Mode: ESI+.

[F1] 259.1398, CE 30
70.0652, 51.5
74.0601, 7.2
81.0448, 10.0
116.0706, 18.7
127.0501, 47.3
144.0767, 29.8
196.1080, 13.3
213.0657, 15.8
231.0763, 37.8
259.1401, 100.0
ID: Fragments: 196.1080 C9H14N3O2+, 144.0767 C5H10N3O2+, 127.0501 C5H7N2O2+, 116.0706 C5H10NO2+, 81.0448 C4H5N2+, 70.0652 C4H8N+. Ion C10H19N4O4+, likely [M+H]+ of C10H18N4O4; structure open. Class: Carboxylic acids and derivatives.
Ranked candidates for C10H18N4O4 [M+H]+: CC1(CO)NC(=NCCCC(N)C(=O)O)NC1=O (10%); NC(CCCN=C1NC(=O)C(CCO)N1)C(=O)O (5%); other (85%)

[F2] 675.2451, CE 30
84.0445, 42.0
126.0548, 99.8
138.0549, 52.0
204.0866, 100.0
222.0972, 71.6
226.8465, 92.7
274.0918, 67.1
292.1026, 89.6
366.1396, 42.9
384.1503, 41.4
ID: Main product ions: 292.1026 C11H18NO8+, 204.0866 C8H14NO5+, 126.0548 C6H8NO2+. 3'-SLN, CC(=O)NC1C(O)OC(CO)C(OC2OC(CO)C(O)C(OC3(C(=O)O)CC(O)C(NC(C)=O)C(C(O)C(O)CO)O3)C2O)C1O or a close isomer (C25H42N2O19, [M+H]+).

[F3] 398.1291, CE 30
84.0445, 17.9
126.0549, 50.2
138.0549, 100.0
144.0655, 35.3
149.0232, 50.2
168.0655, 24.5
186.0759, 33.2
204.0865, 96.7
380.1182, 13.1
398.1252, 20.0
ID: Assigned ions: 204.0865 C8H14NO5+, 138.0549 C7H8NO2+, 126.0549 C6H8NO2+. Ion formula C14H24NO12+; adduct and structure open. Class: Organooxygen compounds.
